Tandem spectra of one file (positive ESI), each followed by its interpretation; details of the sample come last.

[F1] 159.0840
97.065 100 C6H9O+ (loss of C2H6S)
159.084 63 C8H15OS+ (precursor)
79.054 19 C6H7+ (loss of C2H8OS)
101.042 13 C5H9S+ (loss of C3H6O)
144.060 3
97.029 3
99.044 2
85.029 2
95.049 2
Ion formula C8H15OS+; adduct and structure open. Estimated probability 0.98. Retention time: 54 s.
Candidates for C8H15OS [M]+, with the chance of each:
dimethyl-[(E)-2-methyl-4-oxopent-2-enyl]sulfanium, CC(=O)C=C(C)C[S+](C)C, p=0.23
CC(=O)C=CCC[S+](C)C (in silico), p=0.05
other, p=0.72

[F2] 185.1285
126.091 100 C7H12NO+ (loss of C2H5NO)
125.107 27 C7H13N2+ (loss of C2H4O2)
185.128 19 C9H17N2O2+ (precursor)
143.118 13 C7H15N2O+ (loss of C2H2O)
98.060 9 C5H8NO+ (loss of C4H9NO)
100.076 7 C5H10NO+ (loss of C4H7NO)
125.060 4 C7H9O2+ (loss of C2H8N2)
139.076 3
167.070 2
121.065 2
93.070 2
97.065 2
167.027 2
109.065 2
111.080 2
79.054 1
167.118 1
149.060 1
95.049 1
107.086 1
145.035 1
84.960 1
81.070 1
123.080 1
95.086 1
111.044 1
Ion formula C9H17N2O2+; adduct and structure open. Estimated probability 0.99. Retention time: 132 s.

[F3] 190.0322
137.006 100 C7H5OS+ (loss of C3H3N)
190.032 38 C10H8NOS+ (precursor)
162.037 32 C9H8NS+ (loss of CO)
109.011 20 C6H5S+ (loss of C4H3NO)
135.026 11 C8H7S+ (loss of C2HNO)
172.022 8 C10H6NS+ (loss of H2O)
129.091 8
135.998 6
99.044 6
163.022 4 C9H7OS+ (loss of HCN)
162.001 4
130.065 4 C9H8N+ (loss of COS)
155.107 4
109.101 3
162.091 2
146.060 2
91.054 2
147.027 2
111.081 2
120.081 2
115.076 2
83.086 2
137.096 1
128.050 1
103.054 1
95.086 1
172.074 1
132.003 1
Ion formula C10H8NOS+; adduct and structure open. Estimated probability 0.99. Retention time: 229 s.

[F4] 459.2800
89.060 100 C4H9O2+ (*CCOCCO)
133.086 59 C6H13O3+ (*CCOCCOCCO)
177.112 11 C8H17O4+ (*CCOCCOCCOCCO)
87.044 8 C4H7O2+
424.121 3
131.070 3
406.166 2
378.123 2
406.119 2
424.172 2
95.049 2
360.153 2
107.071 1
221.139 1
109.065 1
396.135 1
378.167 1
212.118 1
175.097 1
99.044 1
83.049 1
93.070 1
97.065 1
135.081 1
360.113 1
Best structure, with high confidence: decaethylene glycol, OCCOCCOCCOCCOCCOCCOCCOCCOCCOCCO (C20H42O11, [M+H]+). Estimated probability 0.90. Retention time: 246 s.
Candidates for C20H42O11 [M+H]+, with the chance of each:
decaethylene glycol, OCCOCCOCCOCCOCCOCCOCCOCCOCCOCCO, p=0.90
other, p=0.10

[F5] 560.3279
89.060 100 C4H9O2+
133.086 63 C6H13O3+
99.044 49 C5H7O2+
87.044 44 C4H7O2+
155.070 26 C8H11O3+
543.301 24 C24H47O13+ (loss of NH3)
111.044 24 C6H7O2+
177.112 12 C8H17O4+
83.049 12 C5H7O+
125.060 11 C7H9O2+
173.081 10 C8H13O4+
95.049 8 C6H7O+
131.070 8 C6H11O3+
137.060 7 C8H9O2+
195.123 6 C8H19O5+
305.160 6 C14H25O7+
199.096 5 C10H15O4+
287.150 5 C14H23O6+
129.055 5 C6H9O3+
151.097 5 C6H15O4+
349.187 4
175.097 4 C8H15O4+
239.149 4
113.060 4
243.122 4
261.134 4
107.070 4
81.034 3
499.276 3
109.065 3
97.065 3
85.028 3
217.107 3
127.039 3
455.250 2
103.039 2
C24H50NO13+; most likely C24H46O13 as [M+NH4]+. No structure assigned. Estimated probability 0.97. Retention time: 255 s.

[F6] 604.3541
89.060 100 C4H9O2+
133.086 62 C6H13O3+
87.044 41 C4H7O2+
99.044 40 C5H7O2+
155.070 23 C8H11O3+
111.044 20 C6H7O2+
587.328 15 C26H51O14+ (loss of NH3)
177.112 11 C8H17O4+
83.049 10 C5H7O+
125.060 10 C7H9O2+
173.081 8 C8H13O4+
137.060 7 C8H9O2+
131.070 6 C6H11O3+
95.049 6 C6H7O+
129.055 5 C6H9O3+
199.096 5 C10H15O4+
287.149 4 C14H23O6+
239.149 4
243.122 4
305.159 3
195.123 3
175.097 3
81.034 3
261.133 3
151.097 3
113.060 3
349.186 3
107.070 3
217.107 3
109.065 3
117.091 2
283.175 2
331.175 2
85.028 2
543.303 2
499.272 2
C26H54NO14+; most likely C26H50O14 as [M+NH4]+. No structure assigned. Estimated probability 0.97. Retention time: 266 s.

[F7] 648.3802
89.060 100 C4H9O2+
133.086 65 C6H13O3+
87.044 39 C4H7O2+
99.044 36 C5H7O2+
155.070 21 C8H11O3+
111.044 19 C6H7O2+
177.112 12 C8H17O4+
125.060 10 C7H9O2+
631.354 10 C28H55O15+ (loss of NH3)
83.049 9 C5H7O+
173.081 7 C8H13O4+
131.070 6 C6H11O3+
137.060 6 C8H9O2+
95.049 6 C6H7O+
129.055 4 C6H9O3+
199.097 4 C10H15O4+
243.123 4
239.149 4
195.123 3
113.060 3
217.107 3
117.091 3
287.149 3
305.161 3
109.065 3
331.176 2
261.134 2
175.097 2
81.034 2
151.096 2
107.071 2
85.028 2
221.139 2
349.185 2
283.175 2
103.039 2
C28H58NO15+; most likely C28H54O15 as [M+NH4]+. No structure assigned. Estimated probability 0.97. Retention time: 276 s.
Candidates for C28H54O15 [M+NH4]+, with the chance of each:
OCCOCCOCCOCCOCCOCCOC1COC2C(OCCOCCOCCOCCOCCO)COC12 (in silico), p=0.14
other, p=0.86

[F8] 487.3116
89.060 100 C4H9O2+
133.086 72 C6H13O3+
99.081 32 C6H11O+
81.070 16 C6H9+
87.044 15 C4H7O2+
143.107 11 C8H15O2+
177.113 10 C8H17O4+
99.044 6 C5H7O2+
452.155 6
239.149 5 C10H23O6+
95.049 5 C6H7O+
109.065 5 C7H9O+
151.097 5 C6H15O4+
195.122 4 C8H19O5+
131.070 4 C6H11O3+
434.143 4
406.154 4
187.133 4
107.086 4
79.054 4
167.070 4
119.086 3
125.060 3
388.143 3
135.081 3
163.076 3
93.070 3
97.065 3
85.065 3
189.091 3
123.081 3
121.101 3
155.071 3
107.070 3
231.160 3
83.049 3
C22H47O11+; most likely C22H46O11 as [M+H]+. No structure assigned. Estimated probability 0.95. Retention time: 310 s.

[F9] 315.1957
315.196 100 C20H27O3+ (precursor)
251.180 94 C19H23+ (loss of CH2O2 + H2O)
269.190 88 C19H25O+ (loss of CH2O2)
121.101 51 C9H13+ (loss of C11H14O3)
297.186 35 C20H25O2+ (loss of H2O)
107.086 31 C8H11+
241.195 30 C18H25+ (loss of C2H2O3)
161.096 29 C11H13O+ (loss of C9H14O2)
93.070 26 C7H9+
153.091 25
209.133 25 C16H17+ (loss of C4H10O3)
175.112 24 C12H15O+ (loss of C8H12O2)
195.117 23 C15H15+ (loss of C5H12O3)
213.128 18 C15H17O+ (loss of C5H10O2)
145.101 17 C11H13+ (loss of C9H14O3)
147.081 16 C10H11O+ (loss of C10H16O2)
95.086 16 C7H11+
135.081 16
105.070 14 C8H9+
133.101 14 C10H13+ (loss of C10H14O3)
123.081 14 C8H11O+ (loss of C12H16O2)
157.101 13 C12H13+ (loss of C8H14O3)
147.117 13 C11H15+ (loss of C9H12O3)
163.112 13 C11H15O+ (loss of C9H12O2)
159.117 12 C12H15+ (loss of C8H12O3)
119.086 12 C9H11+ (loss of C11H16O3)
183.117 11
149.096 11 C10H13O+ (loss of C10H14O2)
199.148 11 C15H19+ (loss of C5H8O3)
171.117 11 C13H15+ (loss of C7H12O3)
169.101 11
211.149 11 C16H19+ (loss of C4H8O3)
143.086 11 C11H11+ (loss of C9H16O3)
81.070 10 C6H9+
254.166 10
197.132 9 C15H17+ (loss of C5H10O3)
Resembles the [M+H-H2O]+ spectrum of 7-hydroxy-1,4a-dimethyl-9-oxo-7-propan-2-yl-2,3,4,4b,5,6,10,10a-octahydrophenanthrene-1-carboxylic acid (CC(C)C1(O)C=C2C(=O)CC3C(C)(C(=O)O)CCCC3(C)C2CC1, m/z 317.2111); the precursor differs by -H2. That gives C20H27O3+. The formula is firmer than the structure. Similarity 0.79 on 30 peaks. Retention time: 389 s.

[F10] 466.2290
155.070 100 C8H11O3+
245.139 78 C12H21O5+
87.044 70 C4H7O2+
259.118 40 C12H19O6+
173.081 35 C8H13O4+
111.044 34 C6H7O2+
187.097 31 C9H15O4+
431.229 29
191.092 22 C8H15O5+
277.128 18 C12H21O7+ (loss of C8H15NO4)
101.060 15 C5H9O2+
105.055 13 C4H9O3+
169.086 13 C9H13O3+
129.055 12 C6H9O3+
373.186 11 C18H29O8+ (loss of C2H7NO3)
241.107 11 C12H17O5+
227.128 8 C12H19O4+
345.155 8 C16H25O8+ (loss of C4H11NO3)
83.049 6 C5H7O+
363.165 5 C16H27O9+ (loss of C4H9NO2)
89.060 3
147.065 3
103.075 3
95.086 3
99.044 2
133.086 2
413.193 2
123.081 2
85.028 2
385.203 2
107.086 2
141.091 1
119.085 1
367.193 1
81.070 1
151.075 1
C20H36NO11+; most likely C20H32O11 as [M+NH4]+. No structure assigned. Estimated probability 0.99. Retention time: 440 s.
Candidates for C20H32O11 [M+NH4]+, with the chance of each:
CC(O)CC(=O)OC(C)CC(=O)OC(C)CC(=O)OC(C)CC(=O)OC(C)CC(=O)O, p=0.34
other, p=0.66

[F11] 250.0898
152.017 100 C7H6NOS+ (loss of C6H10O)
99.081 14 C6H11O+ (loss of C7H5NOS)
250.089 2 C13H16NO2S+ (precursor)
81.070 1
95.086 1
109.101 1
C13H16NO2S+; most likely C13H15NO2S as [M+H]+. No structure assigned. Estimated probability 0.86. Retention time: 443 s.

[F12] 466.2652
245.139 100 C12H21O5+
187.097 53 C9H15O4+
111.044 48 C6H7O2+
431.228 46 C21H35O9+ (loss of H2O + NH3)
373.186 23 C18H29O8+ (loss of C3H11NO2)
129.055 21 C6H9O3+
169.086 19 C9H13O3+
101.060 18 C5H9O2+
227.128 15 C12H19O4+
83.049 9 C5H7O+
147.065 5 C6H11O4+
95.086 3
123.080 3
89.060 3
155.070 3
87.044 2
141.091 2
85.029 2
99.044 2
413.195 2
385.203 2
125.096 2
81.070 1
107.086 1
151.075 1
449.231 1
133.086 1
105.070 1
367.189 1
449.176 1
119.086 1
353.176 1
93.070 1
121.101 1
133.101 1
C21H40NO10+; most likely C21H36O10 as [M+NH4]+. No structure assigned. Estimated probability 0.95. Retention time: 445 s.

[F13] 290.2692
242.248 100 C15H32NO+ (loss of CH4O2)
88.076 18 C4H10NO+
122.081 17 C4H12NO3+ (loss of C12H24)
118.086 8 C5H12NO2+ (loss of C11H24O)
272.260 7
95.086 3
86.060 3
109.101 3
81.070 3
121.101 2
202.086 2
230.117 2
85.101 2
135.117 2
272.171 2
107.085 2
245.191 2
163.111 2
258.111 2
188.070 2
93.070 2
83.086 1
149.132 1
120.081 1
241.143 1
273.150 1
254.248 1
163.148 1
249.130 1
123.117 1
272.237 1
228.233 1
79.054 1
104.071 1
272.137 1
119.086 1
Ion formula C16H36NO3+; adduct and structure open. Estimated probability 0.99. Retention time: 522 s.

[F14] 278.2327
163.133 100 C8H19O3+ (loss of C6H13NO)
89.060 51
107.070 37 C4H11O3+ (loss of C10H21NO)
145.122 34 C8H17O2+ (loss of C6H15NO2)
172.141 26
171.138 12
101.096 11 C6H13O+ (loss of C8H19NO3)
99.080 9 C6H11O+ (loss of C8H21NO3)
247.206 9
95.086 8 C7H11+ (loss of C7H21NO4)
81.070 7 C6H9+ (loss of C8H23NO4)
233.190 7
87.044 6 C4H7O2+ (loss of C10H25NO2)
109.101 6 C8H13+ (loss of C6H19NO4)
83.086 5 C6H11+ (loss of C8H21NO4)
177.127 5
123.117 5 C9H15+ (loss of C5H17NO4)
137.133 3
135.081 2
149.096 2
C14H32NO4+; most likely C14H28O4 as [M+NH4]+. No structure assigned. Estimated probability 0.96. Retention time: 527 s.

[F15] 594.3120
187.097 100 C9H15O4+
111.044 35 C6H7O2+
245.139 33 C12H21O5+
373.186 31 C18H29O8+
559.276 17 C27H43O12+ (loss of H2O + NH3)
129.055 16 C6H9O3+
169.086 14 C9H13O3+
101.060 12 C5H9O2+
227.127 9 C12H19O4+
83.049 7 C5H7O+
431.228 6 C21H35O9+ (loss of C6H13NO4)
147.065 4
89.060 3
123.081 3
99.044 2
95.086 2
85.028 2
133.086 2
141.091 2
93.070 2
107.085 2
135.080 2
116.053 2
105.070 2
149.096 2
133.101 1
501.233 1
151.076 1
119.086 1
121.101 1
131.086 1
95.049 1
81.070 1
87.044 1
184.074 1
109.065 1
C27H48NO13+; most likely C27H44O13 as [M+NH4]+. No structure assigned. Estimated probability 0.97. Retention time: 529 s.

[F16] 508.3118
273.170 100 C14H25O5+
201.112 66 C10H17O4+
401.217 43
111.044 42 C6H7O2+
473.276 28 C24H41O9+ (loss of H2O + NH3)
129.055 22 C6H9O3+
101.060 14 C5H9O2+
183.102 8 C10H15O3+
147.065 8 C6H11O4+
83.049 7 C5H7O+
119.086 4 C9H11+
255.159 4
165.091 4
109.101 4
107.086 4
99.044 3
95.086 3
137.096 3
121.101 3
93.070 3
133.102 3
89.060 3
81.070 3
109.065 2
145.101 2
121.065 2
171.117 2
131.085 2
95.049 2
125.096 2
135.117 2
123.080 2
161.096 2
455.245 2
159.117 2
105.070 2
C24H46NO10+; most likely C24H42O10 as [M+NH4]+. No structure assigned. Estimated probability 0.98. Retention time: 530 s.
Candidates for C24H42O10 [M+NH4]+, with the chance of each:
O=C(CCCCC(=O)OCCCCOC(=O)CCCCC(=O)OCCCCO)OCCCCO, p=0.40
other, p=0.60

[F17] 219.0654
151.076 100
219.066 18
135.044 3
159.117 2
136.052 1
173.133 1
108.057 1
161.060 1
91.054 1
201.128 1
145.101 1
Tentative composition C12H11O4+. Estimated probability 0.77. Retention time: 537 s.

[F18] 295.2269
295.226 100 C18H31O3+ (precursor)
107.086 33 C8H11+ (loss of C10H20O3)
277.217 27 C18H29O2+ (loss of H2O)
131.086 27 C10H11+ (loss of C8H20O3)
149.096 24 C10H13O+ (loss of C8H18O2)
105.070 15 C8H9+ (loss of C10H22O3)
109.065 14 C7H9O+ (loss of C11H22O2)
121.101 13 C9H13+ (loss of C9H18O3)
172.142 12
79.054 11 C6H7+
93.070 11 C7H9+
81.070 9 C6H9+
151.112 8 C10H15O+ (loss of C8H16O2)
167.107 8
91.054 8 C7H7+
95.086 8 C7H11+
95.049 6 C6H7O+
171.138 5 C10H19O2+ (loss of C8H12O)
99.081 5 C6H11O+ (loss of C12H20O2)
109.101 5 C8H13+ (loss of C10H18O3)
119.086 5 C9H11+ (loss of C9H20O3)
133.101 4 C10H13+ (loss of C8H18O3)
137.096 4 C9H13O+ (loss of C9H18O2)
123.081 4 C8H11O+ (loss of C10H20O2)
85.065 4 C5H9O+
135.117 4 C10H15+ (loss of C8H16O3)
97.065 4 C6H9O+ (loss of C12H22O2)
165.127 3 C11H17O+ (loss of C7H14O2)
125.096 3 C8H13O+ (loss of C10H18O2)
97.101 3 C7H13+ (loss of C11H18O3)
150.104 3
161.133 3 C12H17+ (loss of C6H14O3)
147.117 3 C11H15+ (loss of C7H16O3)
179.143 2 C12H19O+ (loss of C6H12O2)
132.093 2
221.154 2
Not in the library, but it fragments like FA 18:4;O offset by +2.0157 = +H2. Formula C18H30O3, [M+H]+. Treat the relationship as a lead only. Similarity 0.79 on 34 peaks. Retention time: 549 s.

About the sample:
Source given for the study: environmental samples
Instrument: Q Exactive
Study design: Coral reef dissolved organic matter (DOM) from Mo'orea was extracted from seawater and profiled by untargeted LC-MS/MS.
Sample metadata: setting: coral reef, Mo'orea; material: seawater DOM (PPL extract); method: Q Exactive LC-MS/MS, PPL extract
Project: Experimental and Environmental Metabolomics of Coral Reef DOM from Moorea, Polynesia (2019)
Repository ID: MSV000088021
